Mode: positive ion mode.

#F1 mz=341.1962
267.123:100[C14H19O5+ (loss of C4H10O)] 107.049:47[C7H7O+] 149.060:47[C9H9O2+] 163.112:36[C11H15O+] 57.070:27[C4H9+] 295.190:22[C17H27O4+ (loss of CH2O2)] 323.185:17[C18H27O5+ (loss of H2O)] 101.060:16[C5H9O2+] 83.049:15[C5H7O+] 71.049:14[C4H7O+] 183.138:10[C11H19O2+] 119.070:10[C5H11O3+] 268.126:7 285.133:7[C14H21O6+ (loss of C4H8)] 97.065:7[C6H9O+] 69.070:5[C5H9+] 161.081:4[C7H13O4+] 159.081:4 181.122:3
ID: Ion formula C18H29O6+; adduct and structure open. Confidence 1.00. Retention time: 3.7 min.

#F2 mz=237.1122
237.112:100[C13H17O4+ precursor] 57.070:17[C4H9+] 167.143:14 219.102:10[C13H15O3+ (loss of H2O)] 220.146:8 205.123:7 219.137:5 163.039:4[C9H7O3+ (loss of C4H10O)] 153.091:4[C9H13O2+ (loss of C4H4O2)] 209.154:4 181.086:4[C10H13O3+ (loss of C3H4O)] 177.073:2 83.086:2[C6H11+] 95.086:2[C7H11+] 109.101:2[C8H13+] 151.112:1[C10H15O+ (loss of C3H2O3)] 135.081:1[C9H11O+] 127.075:1[C7H11O2+] 97.065:1[C6H9O+] 163.058:1 121.101:1[C9H13+] 163.076:1[C10H11O2+ (loss of C3H6O2)] 81.070:1[C6H9+] 177.055:1[C10H9O3+ (loss of C3H8O)] 135.117:1[C10H15+] 177.091:1[C11H13O2+ (loss of C2H4O2)] 133.101:1[C10H13+] 145.101:1[C11H13+ (loss of C2H4O4)]
ID: Ion C13H17O4+, likely [M+H]+ of C13H16O4; structure open. Confidence 0.94. Retention time: 3.5 min.

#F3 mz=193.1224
151.076:100[C9H11O2+ (loss of C3H6)] 135.044:53[C8H7O2+ (loss of C4H10)] 193.122:22[C12H17O2+ precursor] 58.066:18 137.060:11[C8H9O2+ (loss of C4H8)] 165.091:7[C10H13O2+ (loss of C2H4)] 57.070:6[C4H9+] 95.086:6[C7H11+ (loss of C5H6O2)] 138.068:6 152.079:5 123.080:4[C8H11O+ (loss of C4H6O)] 55.055:4
ID: Ion formula C12H17O2+; adduct and structure open. Confidence 1.00. Retention time: 3.5 min.

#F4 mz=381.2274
57.070:100[C4H9+] 251.164:59[C15H23O3+] 127.075:35[C7H11O2+] 191.143:23[C13H19O+] 363.217:18[C21H31O5+ (loss of H2O)] 305.174:18[C18H25O4+ (loss of C3H8O2)] 317.211:14[C20H29O3+ (loss of CH2O2 + H2O)] 233.153:11[C15H21O2+] 319.191:9[C19H27O4+ (loss of C2H6O2)] 239.164:8[C14H23O3+] 231.138:8[C15H19O2+] 261.149:8[C16H21O3+] 319.227:7[C20H31O3+ (loss of CH2O3)] 219.138:5[C14H19O2+] 167.107:5[C10H15O2+] 345.207:4[C21H29O4+ (loss of 2 H2O)] 153.091:4[C9H13O2+] 177.092:4[C11H13O2+] 219.174:4 151.112:4 252.168:4 235.134:4
ID: Tentative composition C21H33O6+. Confidence 0.89. Retention time: 3.6 min.

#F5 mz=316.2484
57.070:100[C4H9+] 216.124:77[C10H18NO4+] 95.086:40[C7H11+] 123.117:31[C9H15+] 81.070:29[C6H9+] 151.112:28[C10H15O+] 199.097:28 271.190:28[C15H27O4+ (loss of C2H7N)] 102.092:27 195.138:26 74.097:15 111.081:13[C7H11O+] 109.102:13[C8H13+] 167.108:12[C10H15O2+] 135.117:11[C10H15+] 251.201:11[C16H27O2+ (loss of CH7NO2)] 69.070:10[C5H9+] 101.072:10 207.102:10 83.086:8[C6H11+] 221.154:8[C14H21O2+ (loss of C3H13NO2)] 107.086:8[C8H11+] 207.174:8[C14H23O+] 252.203:8 121.066:8[C8H9O+] 121.101:8[C9H13+] 237.286:8 253.181:7[C15H25O3+ (loss of C2H9NO)]
ID: Ion formula C17H34NO4+; adduct and structure open. Confidence 0.98. Retention time: 3.4 min.

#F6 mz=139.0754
111.044:100[C6H7O2+ (loss of C2H4)] 56.965:76 139.075:17[C8H11O2+ precursor] 121.040:7 110.036:5 116.972:5 74.097:5 93.070:4[C7H9+ (loss of CH2O2)] 83.049:4 98.984:4 113.964:3 112.047:3
ID: Ion C8H11O2+, likely [M+H]+ of C8H10O2; structure open. Confidence 0.99. Retention time: 3.5 min.
Candidates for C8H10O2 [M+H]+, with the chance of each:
- 4-Ethoxyphenol, CCOc1ccc(O)cc1 (38%)
- 4-Ethylcatechol, CCc1ccc(O)c(O)c1 (8%)
- 2-ethoxyphenol, CCOc1ccccc1O (3%)
- none of these (51%)

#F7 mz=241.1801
167.107:100[C10H15O2+ (loss of C4H10O)] 121.101:29[C9H13+] 139.112:27[C9H15O+] 57.070:24[C4H9+] 123.117:22[C9H15+] 81.070:9[C6H9+] 197.154:7[C12H21O2+ (loss of C2H4O)] 168.110:6 97.065:6[C6H9O+] 95.086:5[C7H11+] 109.101:4[C8H13+] 141.091:4 111.044:3 181.122:3
ID: Ion formula C14H25O3+; adduct and structure open. Confidence 1.00. Retention time: 3.4 min.

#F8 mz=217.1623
217.162:100[C12H25OS+ precursor] 69.070:31[C5H9+] 77.006:20[C2H5OS+] 97.101:19[C7H13+] 83.086:18[C6H11+] 55.055:11[C4H7+] 57.070:11[C4H9+] 111.117:9[C8H15+] 71.086:8[C5H11+] 85.101:7[C6H13+] 91.021:7[C3H7OS+] 105.037:5[C4H9OS+] 62.990:4[CH3OS+] 119.053:4[C5H11OS+ (loss of C7H14)] 109.101:4[C8H13+] 95.085:3[C7H11+] 81.070:3[C6H9+] 101.042:2[C5H9S+] 87.026:2[C4H7S+] 67.055:2[C5H7+] 133.068:2[C6H13OS+ (loss of C6H12)] 73.011:2[C3H5S+] 161.099:2[C8H17OS+ (loss of C4H8)] 147.083:2[C7H15OS+ (loss of C5H10)] 155.070:1 58.995:1[C2H3S+] 115.058:1[C6H11S+] 125.133:1[C9H17+ (loss of C3H8OS)]
ID: Ion C12H25OS+, likely [M+H]+ of C12H24OS; structure open. Confidence 0.94. Retention time: 3.6 min.
Candidates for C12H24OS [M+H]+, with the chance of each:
- CCCCCCCCCCCC=S=O (in silico) (10%)
- none of these (90%)

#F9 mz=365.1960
365.196:100[C20H29O6+ precursor] 57.070:66[C4H9+] 209.117:45[C12H17O3+] 305.175:39[C18H25O4+ (loss of C2H4O2)] 279.159:22[C16H23O4+ (loss of C4H6O2)] 177.127:16[C12H17O+] 221.118:15[C13H17O3+] 249.112:15[C14H17O4+] 161.096:13[C11H13O+] 263.164:12[C16H23O3+] 191.143:11[C13H19O+] 181.086:11[C10H13O3+] 115.075:10[C6H11O2+] 163.112:9[C11H15O+] 83.049:9[C5H7O+] 261.148:8[C16H21O3+] 277.179:8 137.096:8[C9H13O+] 175.112:7[C12H15O+] 323.185:7[C18H27O5+ (loss of C2H2O)] 347.184:7 287.163:6[C18H23O3+ (loss of C2H6O3)] 163.075:6[C10H11O2+] 219.102:6[C13H15O3+] 193.050:6[C10H9O4+] 205.123:5[C13H17O2+] 149.060:5[C9H9O2+] 329.173:5
ID: Ion C20H29O6+, likely [M+H]+ of C20H28O6; structure open. Confidence 0.84. Retention time: 3.5 min.

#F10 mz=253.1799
57.070:100[C4H9+] 179.107:82[C11H15O2+ (loss of C4H10O)] 165.091:33[C10H13O2+ (loss of C5H12O)] 151.076:19[C9H11O2+] 235.169:18[C15H23O2+ (loss of H2O)] 137.060:16[C8H9O2+] 151.112:12[C10H15O+] 83.049:10[C5H7O+] 123.117:9[C9H15+] 161.096:8 109.101:7[C8H13+] 81.070:7[C6H9+] 95.085:7[C7H11+] 121.101:7[C9H13+] 139.075:7[C8H11O2+] 193.123:6[C12H17O2+ (loss of C3H8O)] 123.081:6[C8H11O+] 235.097:5 133.101:5[C10H13+] 59.050:5[C3H7O+] 107.086:5[C8H11+] 180.111:5 189.165:4[C14H21+ (loss of CH2O2 + H2O)] 135.117:4[C10H15+] 93.070:4[C7H9+] 111.081:4[C7H11O+] 217.159:4[C15H21O+ (loss of 2 H2O)] 119.086:4
ID: Ion C15H25O3+, likely [M+H]+ of C15H24O3; structure open. Confidence 0.86. Retention time: 3.4 min.

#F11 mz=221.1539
221.153:100[C14H21O2+ precursor] 165.092:79[C10H13O2+ (loss of C4H8)] 164.079:31 178.075:29 57.070:28[C4H9+] 205.123:16[C13H17O2+ (loss of CH4)] 83.049:16[C5H7O+] 175.112:14[C12H15O+ (loss of C2H6O)] 163.076:14[C10H11O2+ (loss of C4H10)] 174.136:8 178.132:7 81.070:6[C6H9+] 58.074:6 132.089:6 109.101:6[C8H13+] 206.126:5 166.094:5 137.096:5[C9H13O+ (loss of C5H8O)] 109.065:5[C7H9O+] 169.070:5 159.113:5 147.033:5 187.080:4 69.070:4[C5H9+] 121.101:4[C9H13+] 129.023:4 192.147:4 136.084:4
ID: Ion C14H21O2+, likely [M+H]+ of C14H20O2; structure open. Confidence 0.90. Retention time: 3.5 min.

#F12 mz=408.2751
408.275:100[C23H38NO5+ precursor] 57.070:16[C4H9+] 209.117:13[C12H17O3+] 109.065:7[C7H9O+] 155.070:3[C8H11O3+] 153.055:3[C8H9O3+] 166.123:1[C10H16NO+] 262.181:1[C16H24NO2+] 81.070:1[C6H9+] 208.110:1 345.170:1 165.091:1[C10H13O2+] 390.264:1[C23H36NO4+ (loss of H2O)] 137.059:1[C8H9O2+] 290.174:1 175.075:1[C11H11O2+] 150.128:1[C10H16N+] 111.081:1[C7H11O+] 192.138:1[C12H18NO+] 110.060:1[C6H8NO+] 196.170:1[C12H22NO+] 178.123:1[C11H16NO+] 169.088:1 84.044:1[C4H6NO+] 183.065:1[C9H11O4+] 335.113:1 390.132:1 93.070:1[C7H9+]
ID: Ion formula C23H38NO5+; adduct and structure open. Confidence 0.92. Retention time: 3.3 min.

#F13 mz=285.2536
268.227:100[C16H30NO2+ (loss of NH3)] 57.070:44[C4H9+] 59.061:44[C2H7N2+] 229.107:28 95.086:26[C7H11+] 81.070:25[C6H9+] 183.102:24 211.097:21 69.071:15[C5H9+] 109.102:15[C8H13+] 107.086:11[C8H11+] 123.117:11[C9H15+] 121.065:11[C8H9O+] 239.146:10 135.117:10[C10H15+] 97.101:6[C7H13+] 121.102:6[C9H13+] 249.187:6 83.086:6[C6H11+] 239.060:6 93.071:6[C7H9+] 123.080:6[C8H11O+] 111.117:6[C8H15+] 125.096:5[C8H13O+] 193.086:5 257.070:5 131.086:5[C10H11+] 127.040:5
ID: Ion formula C16H33N2O2+; adduct and structure open. Confidence 0.94. Retention time: 3.3 min.
Candidates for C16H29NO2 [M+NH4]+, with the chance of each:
- 15-cyanopentadecanoic acid, N#CCCCCCCCCCCCCCCC(=O)O (17%)
- none of these (83%)

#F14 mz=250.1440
208.134:100[C12H18NO2+ (loss of C2H2O)] 166.123:73[C10H16NO+ (loss of C4H4O2)] 250.144:40[C14H20NO3+ precursor] 57.070:24[C4H9+] 152.071:24[C8H10NO2+ (loss of C6H10O)] 80.948:13 110.060:11[C6H8NO+] 194.081:9[C10H12NO3+ (loss of C4H8)] 193.123:9[C12H17O2+ (loss of C2H3NO)] 95.086:8[C7H11+] 81.070:7[C6H9+] 207.138:5[C13H19O2+ (loss of HNCO)] 162.043:4 147.117:4 151.076:3 105.070:3 82.945:3 190.122:3 121.101:3
ID: Ion formula C14H20NO3+; adduct and structure open. Confidence 1.00. Retention time: 3.4 min.

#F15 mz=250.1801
250.180:100[C15H24NO2+ precursor] 57.070:76[C4H9+] 233.154:59[C15H21O2+ (loss of NH3)] 194.118:39[C11H16NO2+ (loss of C4H8)] 133.065:33[C9H9O+] 127.075:23[C7H11O2+] 175.076:19 165.091:17[C10H13O2+ (loss of C5H11N)] 177.091:15[C11H13O2+ (loss of C4H11N)] 109.065:14[C7H9O+] 81.070:9[C6H9+] 123.080:8[C8H11O+] 176.079:8 83.086:8[C6H11+] 149.096:8[C10H13O+] 195.102:8 191.143:6[C13H19O+ (loss of C2H5NO)] 95.086:5[C7H11+] 145.101:5[C11H13+] 119.085:4[C9H11+] 121.101:4[C9H13+] 167.107:4[C10H15O2+ (loss of C5H9N)] 109.101:4[C8H13+] 105.070:4[C8H9+] 131.086:3[C10H11+] 217.086:3 69.070:3[C5H9+] 107.086:3[C8H11+]
ID: Ion formula C15H24NO2+; adduct and structure open. Confidence 1.00. Retention time: 3.5 min.

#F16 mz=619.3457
321.167:100[C16H26NaO5+] 303.158:16 202.108:14 322.172:6 472.778:3 571.913:3
ID: Ion formula C32H52NaO10+; adduct and structure open. Confidence 0.91. Retention time: 3.5 min.

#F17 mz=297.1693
57.070:100[C4H9+] 177.091:56[C11H13O2+] 133.065:33[C9H9O+] 261.149:26[C16H21O3+ (loss of 2 H2O)] 153.091:12[C9H13O2+] 149.096:11[C10H13O+] 279.159:9[C16H23O4+ (loss of H2O)] 233.154:9[C15H21O2+ (loss of CH2O2 + H2O)] 195.102:5[C11H15O3+] 107.086:4[C8H11+] 131.086:4[C10H11+] 178.095:4 221.118:3
ID: Ion formula C16H25O5+; adduct and structure open. Confidence 0.98. Retention time: 3.6 min.

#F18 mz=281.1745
221.154:100[C14H21O2+ (loss of C2H4O2)] 167.107:27[C10H15O2+] 195.102:22[C11H15O3+ (loss of C5H10O)] 165.091:22[C10H13O2+] 207.102:17[C12H15O3+ (loss of C4H10O)] 57.070:15[C4H9+] 281.174:13[C16H25O4+ precursor] 205.122:12[C13H17O2+ (loss of C3H8O2)] 222.157:7 83.049:7[C5H7O+] 109.101:6[C8H13+] 223.133:6[C13H19O3+ (loss of C3H6O)] 139.112:6[C9H15O+] 69.070:5[C5H9+] 111.081:5[C7H11O+] 139.075:4[C8H11O2+] 263.164:4 149.096:4 121.101:4 109.065:3 125.060:3
ID: Ion formula C16H25O4+; adduct and structure open. Confidence 1.00. Retention time: 3.6 min.

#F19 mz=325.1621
325.162:100[C15H26NaO6+ precursor] 57.070:24[C4H9+] 135.078:22[C7H12NaO+] 223.095:14[C10H16NaO4+] 125.057:9[C5H10NaO2+] 167.107:5[C10H15O2+] 307.187:4 111.005:3[C3H4NaO3+] 213.073:2[C8H14NaO5+] 223.133:2[C13H19O3+] 207.102:2[C12H15O3+] 205.123:2[C13H17O2+] 291.160:2 195.063:2[C8H12NaO4+] 263.164:1 109.101:1[C8H13+] 225.113:1 97.065:1 295.150:1 177.127:1 80.948:1 107.086:1 251.128:1 279.196:1 127.075:1 81.070:1
ID: Ion C15H26NaO6+, likely [M+Na]+ of C15H26O6; structure open. Confidence 0.92. Retention time: 3.6 min.

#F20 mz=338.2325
57.070:100[C4H9+] 293.175:91[C17H25O4+ (loss of C2H7N)] 221.118:62[C13H17O3+] 237.076:53 277.178:27 165.055:17[C9H9O3+] 222.121:17 251.047:15 237.113:13[C13H17O4+] 203.107:11 296.150:10 278.184:10 147.044:6[C9H7O2+] 193.123:6[C12H17O2+] 133.101:6[C10H13+] 175.113:6[C12H15O+] 95.085:5[C7H11+] 191.108:5[C12H15O2+] 252.051:5 294.177:4 81.070:4[C6H9+] 275.166:4[C17H23O3+ (loss of C2H9NO)] 74.097:4 219.102:4 157.102:3 202.109:3 149.133:3
ID: Ion formula C19H32NO4+; adduct and structure open. Confidence 0.99. Retention time: 3.7 min.

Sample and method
Source given for the study: environmental samples
Mass spectrometer: Q Exactive
Preparation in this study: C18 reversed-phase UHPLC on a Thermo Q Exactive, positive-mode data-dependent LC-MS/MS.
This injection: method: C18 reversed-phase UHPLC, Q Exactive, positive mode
Data set: EMP 500 Metabolomics
